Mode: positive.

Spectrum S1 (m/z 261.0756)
strong (>30%): 123.0432 [C7H7O2+] 197.0596 [C13H9O2+ loss of CH2O2 + H2O] 209.0249 215.0701 [C13H11O3+ loss of CH2O2]
medium (5-30%): 161.0587 [C10H9O2+] 173.0477 177.0542 [C10H9O3+ loss of C4H4O2] 187.0762 189.0536 [C11H9O3+ loss of C3H4O2] 190.0003 213.0544 [C13H9O3+ loss of CH4O2] 225.0545 [C14H9O3+ loss of 2 H2O] 227.0349 243.0660
Result: Composition C14H13O5+; not identified further. RT 119 s.
Chance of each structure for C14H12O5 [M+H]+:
5-[(E)-2-(3,5-dihydroxyphenyl)ethenyl]benzene-1,2,3-triol, Oc1cc(O)cc(C=Cc2cc(O)c(O)c(O)c2)c1: 0.06
5-[(Z)-2-(3,5-dihydroxyphenyl)ethenyl]benzene-1,2,4-triol, Oc1cc(O)cc(C=Cc2cc(O)c(O)cc2O)c1: 0.05
not listed: 0.89

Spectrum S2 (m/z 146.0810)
strong (>30%): 100.0755 [C5H10NO+ loss of CH2O2] 146.0807 [C6H12NO3+ precursor]
medium (5-30%): 73.0645 [C4H9O+ loss of C2H3NO2] 82.0648 [C5H8N+ loss of CH2O2 + H2O] 85.0281 [C4H5O2+ loss of C2H7NO] 101.0593 [C5H9O2+ loss of CH3NO] 117.0695 128.0703 [C6H10NO2+ loss of H2O]
weak (<5%): 55.0542 59.0491 [C3H7O+ loss of C3H5NO2] 73.0281 75.0258 83.0487 91.0538 99.0438 102.0365 104.0081 127.0386
Result: Likely formula C6H11NO3 ([M+H]+, ion C6H12NO3+). Likely class: Carboxylic acids and derivatives. RT 122 s.
Chance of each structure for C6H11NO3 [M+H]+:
CN1CC(O)CC1C(=O)O: 0.06
O=C(O)C1CCC(O)CN1: 0.06
not listed: 0.88

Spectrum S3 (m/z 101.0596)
strong (>30%): 55.0545 [C4H7+ loss of CH2O2] 59.0493 [C3H7O+ loss of C2H2O] 83.0491 [C5H7O+ loss of H2O] 101.0596 [C5H9O2+ precursor]
medium (5-30%): 56.0496 58.0288 60.0445 74.0599 74.0963 83.0854
weak (<5%): 53.0387 [C4H5+ loss of CH4O2] 56.9649 58.0652 61.0285 69.0334 [C4H5O+ loss of CH4O] 72.0808 82.0652 84.0522
Result: Composition C5H9O2+; not identified further. May be an in-source fragment. RT 123 s.

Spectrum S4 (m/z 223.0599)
strong (>30%): 149.0231 [C8H5O3+ loss of C3H6O2] 223.0597 [C11H11O5+ precursor]
medium (5-30%): 177.0544 [C10H9O3+ loss of CH2O2] 208.0364
weak (<5%): 150.0265 181.0863 190.0260
Result: Likely formula C11H10O5 ([M+H]+, ion C11H11O5+). RT 124 s.
Chance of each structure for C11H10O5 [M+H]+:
ethyl 2-(1,3-benzodioxol-5-yl)-2-oxoacetate, CCOC(=O)C(=O)c1ccc2c(c1)OCO2: 0.05
2-(2-oxopropoxycarbonyl)benzoic acid, CC(=O)COC(=O)c1ccccc1C(=O)O: 0.04
2-(oxiran-2-ylmethoxycarbonyl)benzoic acid, O=C(O)c1ccccc1C(=O)OCC1CO1: 0.03
not listed: 0.88

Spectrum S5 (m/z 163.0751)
strong (>30%): 145.0645 [C10H9O+ loss of H2O] 163.0751 [C10H11O2+ precursor]
medium (5-30%): 57.0700 84.9596 89.0596 105.0333 [C7H5O+ loss of C3H6O] 117.0697 [C9H9+ loss of CH2O2] 121.0646 [C8H9O+ loss of C2H2O] 146.0682
weak (<5%): 55.0543 [C4H7+] 73.0283 75.0259 131.0494 135.0440
Result: Composition C10H11O2+; not identified further. RT 126 s.

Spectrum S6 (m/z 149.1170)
strong (>30%): 59.0493 [C3H7O+ loss of C4H10O2] 73.0647 [C4H9O+ loss of C3H8O2] 121.0283 131.9296
medium (5-30%): 90.9031 93.0331 105.0334 131.0489 132.0033
weak (<5%): 65.0383 [C5H5+ loss of C2H12O3] 74.0678 87.0439 93.0697
Result: Likely formula C7H16O3 ([M+H]+, ion C7H17O3+). Likely class: Organooxygen compounds. RT 126 s.

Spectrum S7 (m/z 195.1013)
strong (>30%): 81.0334 [C5H5O+] 109.0283 [C6H5O2+ loss of C5H10O] 163.0750 [C10H11O2+ loss of CH4O]
medium (5-30%): 75.0440 [C3H7O2+] 85.0283 [C4H5O2+] 89.0595 127.0385 [C6H7O3+ loss of C5H8] 135.9267 154.9669 163.0391 177.0907 [C11H13O2+ loss of H2O] 177.1634 195.1017 [C11H15O3+ precursor]
weak (<5%): 71.0491 [C4H7O+] 113.9403 121.1013 [C9H13+ loss of C2H2O3] 128.9508 133.0860
Result: Composition C11H15O3+; not identified further. RT 126 s.

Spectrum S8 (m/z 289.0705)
strong (>30%): 121.0648 [C8H9O+] 123.0439 [C7H7O2+] 135.0437 [C8H7O2+] 139.0390 [C7H7O3+] 163.0389 [C9H7O3+]
medium (5-30%): 107.0492 [C7H7O+] 111.0440 [C6H7O2+] 119.0853 133.0282 [C8H5O2+] 137.0232 [C7H5O3+] 137.0592 [C8H9O2+] 151.0382 [C8H7O3+] 215.0709 [C13H11O3+ loss of C2H2O3] 241.0495 [C14H9O4+ loss of CH4O2] 261.0757 [C14H13O5+ loss of CO] 262.0487 271.0587 [C15H11O5+ loss of H2O] 279.3188
Result: Likely formula C15H12O6 ([M+H]+, ion C15H13O6+). RT 127 s.
Chance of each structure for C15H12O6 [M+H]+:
O=C1c2cc(O)c(O)cc2OCC1c1ccc(O)c(O)c1 (in silico): 0.06
O=C1c2ccc(O)cc2OCC1c1cc(O)c(O)c(O)c1: 0.05
O=C1c2cc(O)cc(O)c2OCC1c1ccc(O)c(O)c1: 0.03
not listed: 0.86

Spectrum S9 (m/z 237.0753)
strong (>30%): 237.0753 [C12H13O5+ precursor]
medium (5-30%): 222.0519 [C11H10O5+•]
weak (<5%): 56.0665 89.0592 [C4H9O2+] 136.8205 139.0762 149.1326 176.0461 [C10H8O3+•] 177.0555 178.0634
Result: Composition C12H13O5+; not identified further. RT 129 s.
Chance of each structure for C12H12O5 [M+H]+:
Stellatin, COc1cc2oc(C)cc(=O)c2c(O)c1OC: 0.20
6,7,8-trimethoxychromen-2-one, COc1cc2ccc(=O)oc2c(OC)c1OC: 0.11
4,6-dimethoxy-3-methyl-1-benzofuran-2-carboxylic acid, COc1cc(OC)c2c(C)c(C(=O)O)oc2c1: 0.06
COc1c(O)c(C)c2oc(C)cc(=O)c2c1O: 0.04
not listed: 0.59

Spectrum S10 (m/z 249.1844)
strong (>30%): 161.0958 [C11H13O+ loss of C5H12O]
medium (5-30%): 118.0775 [C9H10+•] 123.0439 [C7H7O2+] 160.1243 162.0988 176.1199
weak (<5%): 111.0438 133.0646 [C9H9O+] 133.1012 139.0388 150.0674 203.0699 213.0535 231.0649
Result: Composition C16H25O2+; not identified further. May be an in-source fragment. RT 130 s.

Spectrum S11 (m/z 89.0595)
strong (>30%): 61.0285 [C2H5O2+ loss of C2H4]
medium (5-30%): 72.0443
weak (<5%): 53.0249 63.9377 70.0648 72.0805 89.0594 [C4H9O2+ precursor]
Result: Composition C4H9O2+; not identified further. May be an in-source fragment. RT 131 s.

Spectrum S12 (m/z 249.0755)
strong (>30%): 123.0438 [C7H7O2+] 161.0959 [C11H13O+ loss of C2O4]
medium (5-30%): 118.0775 [C9H10+•] 160.1245 162.0984 176.1195 185.0599 [C12H9O2+ loss of CH2O2 + H2O] 213.0540 [C13H9O3+ loss of 2 H2O] 231.0647 [C13H11O4+ loss of H2O]
weak (<5%): 111.0438 133.0649 133.1009 [C10H13+] 139.0387 [C7H7O3+] 150.0675 157.0648 203.0701 [C12H11O3+ loss of CH2O2] 207.0651 249.0762 [C13H13O5+ precursor]
Result: Likely formula C13H12O5 ([M+H]+, ion C13H13O5+). RT 132 s.

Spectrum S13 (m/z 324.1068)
strong (>30%): 123.0440 [C7H7O2+] 135.0439 [C8H7O2+] 139.0389 [C7H7O3+] 163.0387 [C9H7O3+] 261.0747 [C14H13O5+ loss of CH5NO2] 271.0590 [C15H11O5+ loss of 2 H2O + NH3]
medium (5-30%): 111.0442 [C6H7O2+] 127.0390 [C6H7O3+] 133.0283 [C8H5O2+] 144.0806 151.0389 [C8H7O3+] 155.0339 [C7H7O4+] 179.0340 [C9H7O4+] 197.0593 [C13H9O2+] 215.0699 [C13H11O3+] 222.9178 225.0547 [C14H9O3+ loss of CH9NO4] 243.0657 [C14H11O4+ loss of CH7NO3]
Result: Likely formula C15H14O7 ([M+NH4]+, ion C15H18NO7+). RT 133 s.

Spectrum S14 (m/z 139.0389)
strong (>30%): 83.0490 [C5H7O+ loss of C2O2] 93.0334 [C6H5O+ loss of CH2O2] 93.0698 95.0490 [C6H7O+ loss of CO2] 111.0439 [C6H7O2+ loss of CO] 112.0392 121.0282 [C7H5O2+ loss of H2O] 139.0388 [C7H7O3+ precursor]
medium (5-30%): 65.0386 [C5H5+ loss of C2H2O3] 69.0335 [C4H5O+ loss of C3H2O2] 69.0698 79.0542 81.0697 84.9596 95.0854 97.0647 121.1009 122.0237
Result: Composition C7H7O3+; not identified further. RT 133 s.

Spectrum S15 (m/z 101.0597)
strong (>30%): 55.0545 [C4H7+ loss of CH2O2] 59.0493 [C3H7O+ loss of C2H2O] 83.0490 [C5H7O+ loss of H2O] 101.0596 [C5H9O2+ precursor]
medium (5-30%): 56.9648 58.0653 60.0444 74.0598 74.0962 83.0853 85.0281 [C4H5O2+ loss of CH4]
weak (<5%): 53.0387 56.0496 58.0288 61.0073 61.0283 69.0335 72.0806
Result: Composition C5H9O2+; not identified further. May be an in-source fragment. RT 134 s.

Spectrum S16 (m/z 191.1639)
strong (>30%): 59.0493 [C3H7O+] 131.9296
medium (5-30%): 57.0701 [C4H9+] 73.0649 [C4H9O+] 101.0596 [C5H9O2+ loss of C5H14O] 105.9625 174.0548
weak (<5%): 149.0238
Result: Likely formula C10H22O3 ([M+H]+, ion C10H23O3+). Likely class: Organooxygen compounds. RT 134 s.
Chance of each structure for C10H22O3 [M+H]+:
1-(1-butoxypropoxy)propan-1-ol, CCCCOC(CC)OC(O)CC: 0.05
3-(3-butoxypropoxy)propan-1-ol, CCCCOCCCOCCCO (in silico): 0.04
1-(1-butoxypropan-2-yloxy)propan-2-ol, CCCCOCC(C)OCC(C)O: 0.03
not listed: 0.88

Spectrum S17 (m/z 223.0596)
strong (>30%): 149.0230 [C8H5O3+ loss of C3H6O2] 223.0596 [C11H11O5+ precursor]
medium (5-30%): 150.0262 177.0543 [C10H9O3+ loss of CH2O2] 208.0361
weak (<5%): 181.0855 190.0256
Result: Likely formula C11H10O5 ([M+H]+, ion C11H11O5+). RT 135 s.
Chance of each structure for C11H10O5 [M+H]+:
ethyl 2-(1,3-benzodioxol-5-yl)-2-oxoacetate, CCOC(=O)C(=O)c1ccc2c(c1)OCO2: 0.05
2-(2-oxopropoxycarbonyl)benzoic acid, CC(=O)COC(=O)c1ccccc1C(=O)O: 0.04
2-(oxiran-2-ylmethoxycarbonyl)benzoic acid, O=C(O)c1ccccc1C(=O)OCC1CO1: 0.03
not listed: 0.88

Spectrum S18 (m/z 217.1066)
strong (>30%): 111.0438 [C6H7O2+] 155.0699 [C8H11O3+ loss of C2H6O2] 173.0805 [C8H13O4+ loss of C2H4O] 217.1061 [C10H17O5+ precursor]
medium (5-30%): 69.0698 [C5H9+] 83.0490 [C5H7O+] 101.0596 [C5H9O2+] 111.1163 [C8H15+] 129.0694 133.9284 135.9261 156.0732 174.0833 199.0960 [C10H15O4+ loss of H2O]
weak (<5%): 55.0542 [C4H7+] 85.0646 89.0593 [C4H9O2+] 129.0540 [C6H9O3+ loss of C4H8O2]
Result: Composition C10H17O5+; not identified further. RT 135 s.

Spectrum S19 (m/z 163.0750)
strong (>30%): 105.0333 [C7H5O+ loss of C3H6O] 145.0646 [C10H9O+ loss of H2O] 145.0830 163.0751 [C10H11O2+ precursor]
medium (5-30%): 55.0543 [C4H7+] 57.0700 84.9593 89.0596 117.0695 [C9H9+ loss of CH2O2] 121.0646 [C8H9O+ loss of C2H2O] 131.0488 [C9H7O+ loss of CH4O] 135.0439 [C8H7O2+ loss of C2H4] 146.0678
weak (<5%): 75.0259 83.0852 102.0368 146.0871
Result: Likely formula C10H10O2 ([M+H]+, ion C10H11O2+). RT 136 s.
Chance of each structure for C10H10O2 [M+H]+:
Benzoylacetone, CC(=O)CC(=O)c1ccccc1: 0.18
3-methoxy-2,3-dihydroinden-1-one, COC1CC(=O)c2ccccc21: 0.04
not listed: 0.78

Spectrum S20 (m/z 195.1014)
strong (>30%): 81.0334 [C5H5O+] 109.0283 [C6H5O2+ loss of C5H10O] 163.0751 [C10H11O2+ loss of CH4O]
medium (5-30%): 85.0283 [C4H5O2+] 89.0595 113.9402 127.0386 [C6H7O3+ loss of C5H8] 135.9259 154.9666 163.0387 177.0908 [C11H13O2+ loss of H2O] 177.1637
weak (<5%): 70.0649 71.0489 [C4H7O+] 82.0365 95.0853 [C7H11+] 121.1009 [C9H13+ loss of C2H2O3] 133.0857
Result: Composition C11H15O3+; not identified further. RT 137 s.

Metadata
Organisms in the study include: Aspergillaceae sp., Meruliaceae sp.
Mass spectrometer: Q Exactive Plus
Extract: 50/50 methanol/water
Material: unwetted wood shavings
Title: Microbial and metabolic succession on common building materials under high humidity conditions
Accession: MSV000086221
